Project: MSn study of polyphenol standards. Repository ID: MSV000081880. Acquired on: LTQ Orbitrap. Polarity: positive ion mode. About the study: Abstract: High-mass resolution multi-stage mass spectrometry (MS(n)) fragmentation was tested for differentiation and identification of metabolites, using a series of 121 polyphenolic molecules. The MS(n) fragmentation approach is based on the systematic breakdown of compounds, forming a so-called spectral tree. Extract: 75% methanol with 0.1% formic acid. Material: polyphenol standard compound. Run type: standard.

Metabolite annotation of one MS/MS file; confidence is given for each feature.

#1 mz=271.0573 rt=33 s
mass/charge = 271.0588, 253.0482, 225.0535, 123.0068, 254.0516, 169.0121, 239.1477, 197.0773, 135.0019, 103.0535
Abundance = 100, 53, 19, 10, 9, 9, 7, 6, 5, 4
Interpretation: Composition C15H11O5+; not identified further.
Fragment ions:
- 103.0535 C8H7+ (loss of C7H4O5)
- 169.0121 C7H5O5+ (loss of C8H6)
- 225.0535 C14H9O3+ (loss of CH2O2)
- 253.0482 C15H9O4+ (loss of H2O)
- 271.0588 precursor

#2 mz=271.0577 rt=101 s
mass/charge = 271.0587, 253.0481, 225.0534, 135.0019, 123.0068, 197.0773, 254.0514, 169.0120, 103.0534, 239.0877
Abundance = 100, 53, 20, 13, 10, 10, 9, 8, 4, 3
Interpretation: Composition C15H11O5+; not identified further.
Fragment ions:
- 103.0534 C8H7+ (loss of C7H4O5)
- 169.0120 C7H5O5+ (loss of C8H6)
- 225.0534 C14H9O3+ (loss of CH2O2)
- 253.0481 C15H9O4+ (loss of H2O)
- 271.0587 precursor

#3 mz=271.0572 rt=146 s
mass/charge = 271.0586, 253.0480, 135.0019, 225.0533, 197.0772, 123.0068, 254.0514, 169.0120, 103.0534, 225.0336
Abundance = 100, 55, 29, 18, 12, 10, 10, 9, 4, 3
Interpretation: Composition C15H11O5+; not identified further.
Fragment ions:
- 103.0534 C8H7+ (loss of C7H4O5)
- 169.0120 C7H5O5+ (loss of C8H6)
- 225.0533 C14H9O3+ (loss of CH2O2)
- 253.0480 C15H9O4+ (loss of H2O)
- 271.0586 precursor

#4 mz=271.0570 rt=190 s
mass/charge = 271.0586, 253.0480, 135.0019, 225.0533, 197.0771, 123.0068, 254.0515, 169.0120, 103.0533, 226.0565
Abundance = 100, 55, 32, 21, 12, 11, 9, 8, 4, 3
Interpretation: Composition C15H11O5+; not identified further.
Fragment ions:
- 103.0533 C8H7+ (loss of C7H4O5)
- 169.0120 C7H5O5+ (loss of C8H6)
- 225.0533 C14H9O3+ (loss of CH2O2)
- 253.0480 C15H9O4+ (loss of H2O)
- 271.0586 precursor

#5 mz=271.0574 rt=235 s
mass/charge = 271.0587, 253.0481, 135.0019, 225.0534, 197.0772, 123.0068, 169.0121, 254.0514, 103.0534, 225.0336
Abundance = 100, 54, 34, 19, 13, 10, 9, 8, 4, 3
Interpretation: Composition C15H11O5+; not identified further.
Fragment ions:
- 103.0534 C8H7+ (loss of C7H4O5)
- 169.0121 C7H5O5+ (loss of C8H6)
- 225.0534 C14H9O3+ (loss of CH2O2)
- 253.0481 C15H9O4+ (loss of H2O)
- 271.0587 precursor

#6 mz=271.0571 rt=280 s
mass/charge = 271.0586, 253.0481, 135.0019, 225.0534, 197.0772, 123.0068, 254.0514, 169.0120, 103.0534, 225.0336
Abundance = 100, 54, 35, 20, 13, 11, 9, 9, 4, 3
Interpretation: Composition C15H11O5+; not identified further.
Fragment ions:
- 103.0534 C8H7+ (loss of C7H4O5)
- 169.0120 C7H5O5+ (loss of C8H6)
- 225.0534 C14H9O3+ (loss of CH2O2)
- 253.0481 C15H9O4+ (loss of H2O)
- 271.0586 precursor

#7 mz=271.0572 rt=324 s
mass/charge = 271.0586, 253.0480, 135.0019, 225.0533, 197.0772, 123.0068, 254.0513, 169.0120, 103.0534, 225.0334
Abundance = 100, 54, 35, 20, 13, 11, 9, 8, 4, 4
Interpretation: Composition C15H11O5+; not identified further.
Fragment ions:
- 103.0534 C8H7+ (loss of C7H4O5)
- 169.0120 C7H5O5+ (loss of C8H6)
- 225.0533 C14H9O3+ (loss of CH2O2)
- 253.0480 C15H9O4+ (loss of H2O)
- 271.0586 precursor

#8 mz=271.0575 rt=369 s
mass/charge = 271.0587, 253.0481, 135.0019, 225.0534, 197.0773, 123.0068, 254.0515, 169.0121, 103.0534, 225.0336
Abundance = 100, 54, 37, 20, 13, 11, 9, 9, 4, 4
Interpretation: Composition C15H11O5+; not identified further.
Fragment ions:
- 103.0534 C8H7+ (loss of C7H4O5)
- 169.0121 C7H5O5+ (loss of C8H6)
- 225.0534 C14H9O3+ (loss of CH2O2)
- 253.0481 C15H9O4+ (loss of H2O)
- 271.0587 precursor

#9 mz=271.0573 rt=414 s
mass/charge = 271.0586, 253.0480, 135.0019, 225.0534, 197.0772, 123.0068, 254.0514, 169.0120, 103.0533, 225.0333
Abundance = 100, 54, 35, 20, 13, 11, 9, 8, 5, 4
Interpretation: Composition C15H11O5+; not identified further.
Fragment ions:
- 103.0533 C8H7+ (loss of C7H4O5)
- 169.0120 C7H5O5+ (loss of C8H6)
- 225.0534 C14H9O3+ (loss of CH2O2)
- 253.0480 C15H9O4+ (loss of H2O)
- 271.0586 precursor

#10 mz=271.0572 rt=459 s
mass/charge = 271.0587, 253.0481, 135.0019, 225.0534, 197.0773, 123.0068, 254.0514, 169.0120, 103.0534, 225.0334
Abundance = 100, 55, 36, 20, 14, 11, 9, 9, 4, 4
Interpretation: Composition C15H11O5+; not identified further.
Fragment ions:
- 103.0534 C8H7+ (loss of C7H4O5)
- 169.0120 C7H5O5+ (loss of C8H6)
- 225.0534 C14H9O3+ (loss of CH2O2)
- 253.0481 C15H9O4+ (loss of H2O)
- 271.0587 precursor

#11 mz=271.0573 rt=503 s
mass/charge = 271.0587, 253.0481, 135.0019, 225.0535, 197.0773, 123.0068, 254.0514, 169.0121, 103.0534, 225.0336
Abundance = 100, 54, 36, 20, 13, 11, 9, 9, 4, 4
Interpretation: Composition C15H11O5+; not identified further.
Fragment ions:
- 103.0534 C8H7+ (loss of C7H4O5)
- 169.0121 C7H5O5+ (loss of C8H6)
- 225.0535 C14H9O3+ (loss of CH2O2)
- 253.0481 C15H9O4+ (loss of H2O)
- 271.0587 precursor

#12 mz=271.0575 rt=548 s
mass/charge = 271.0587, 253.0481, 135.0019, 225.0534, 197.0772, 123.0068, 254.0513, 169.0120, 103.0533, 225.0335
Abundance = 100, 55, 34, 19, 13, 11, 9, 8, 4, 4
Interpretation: Composition C15H11O5+; not identified further.
Fragment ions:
- 103.0533 C8H7+ (loss of C7H4O5)
- 169.0120 C7H5O5+ (loss of C8H6)
- 225.0534 C14H9O3+ (loss of CH2O2)
- 253.0481 C15H9O4+ (loss of H2O)
- 271.0587 precursor

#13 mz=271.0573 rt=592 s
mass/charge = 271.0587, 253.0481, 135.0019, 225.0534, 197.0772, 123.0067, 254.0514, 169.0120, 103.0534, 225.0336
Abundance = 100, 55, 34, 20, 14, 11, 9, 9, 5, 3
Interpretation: Composition C15H11O5+; not identified further.
Fragment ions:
- 103.0534 C8H7+ (loss of C7H4O5)
- 169.0120 C7H5O5+ (loss of C8H6)
- 225.0534 C14H9O3+ (loss of CH2O2)
- 253.0481 C15H9O4+ (loss of H2O)
- 271.0587 precursor

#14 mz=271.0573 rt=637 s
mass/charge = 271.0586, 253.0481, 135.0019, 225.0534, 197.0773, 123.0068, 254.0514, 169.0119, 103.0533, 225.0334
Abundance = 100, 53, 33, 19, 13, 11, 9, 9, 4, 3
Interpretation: Composition C15H11O5+; not identified further.
Fragment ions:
- 103.0533 C8H7+ (loss of C7H4O5)
- 169.0119 C7H5O5+ (loss of C8H6)
- 225.0534 C14H9O3+ (loss of CH2O2)
- 253.0481 C15H9O4+ (loss of H2O)
- 271.0586 precursor

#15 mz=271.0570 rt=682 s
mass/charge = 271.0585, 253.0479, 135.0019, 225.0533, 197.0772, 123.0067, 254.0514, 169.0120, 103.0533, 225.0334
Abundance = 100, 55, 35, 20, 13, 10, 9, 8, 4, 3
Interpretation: Composition C15H11O5+; not identified further.
Fragment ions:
- 103.0533 C8H7+ (loss of C7H4O5)
- 169.0120 C7H5O5+ (loss of C8H6)
- 225.0533 C14H9O3+ (loss of CH2O2)
- 253.0479 C15H9O4+ (loss of H2O)
- 271.0585 precursor

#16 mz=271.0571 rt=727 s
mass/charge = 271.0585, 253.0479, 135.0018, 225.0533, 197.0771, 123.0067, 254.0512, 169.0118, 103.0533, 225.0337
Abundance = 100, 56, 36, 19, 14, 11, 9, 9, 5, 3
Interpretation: Composition C15H11O5+; not identified further.
Fragment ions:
- 103.0533 C8H7+ (loss of C7H4O5)
- 169.0118 C7H5O5+ (loss of C8H6)
- 225.0533 C14H9O3+ (loss of CH2O2)
- 253.0479 C15H9O4+ (loss of H2O)
- 271.0585 precursor

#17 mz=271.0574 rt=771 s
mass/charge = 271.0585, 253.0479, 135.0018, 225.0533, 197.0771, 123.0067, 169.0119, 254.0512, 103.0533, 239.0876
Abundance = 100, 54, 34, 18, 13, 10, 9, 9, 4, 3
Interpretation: Composition C15H11O5+; not identified further.
Fragment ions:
- 103.0533 C8H7+ (loss of C7H4O5)
- 169.0119 C7H5O5+ (loss of C8H6)
- 225.0533 C14H9O3+ (loss of CH2O2)
- 253.0479 C15H9O4+ (loss of H2O)
- 271.0585 precursor

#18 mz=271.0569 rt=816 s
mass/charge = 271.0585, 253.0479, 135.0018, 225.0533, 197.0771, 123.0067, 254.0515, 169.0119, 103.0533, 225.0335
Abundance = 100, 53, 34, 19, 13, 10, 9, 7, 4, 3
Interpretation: Composition C15H11O5+; not identified further.
Fragment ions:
- 103.0533 C8H7+ (loss of C7H4O5)
- 169.0119 C7H5O5+ (loss of C8H6)
- 225.0533 C14H9O3+ (loss of CH2O2)
- 253.0479 C15H9O4+ (loss of H2O)
- 271.0585 precursor

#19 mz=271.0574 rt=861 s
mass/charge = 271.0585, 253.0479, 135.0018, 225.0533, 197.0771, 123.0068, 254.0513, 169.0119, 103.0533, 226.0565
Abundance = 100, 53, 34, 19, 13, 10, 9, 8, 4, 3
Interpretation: Composition C15H11O5+; not identified further.
Fragment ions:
- 103.0533 C8H7+ (loss of C7H4O5)
- 169.0119 C7H5O5+ (loss of C8H6)
- 225.0533 C14H9O3+ (loss of CH2O2)
- 253.0479 C15H9O4+ (loss of H2O)
- 271.0585 precursor
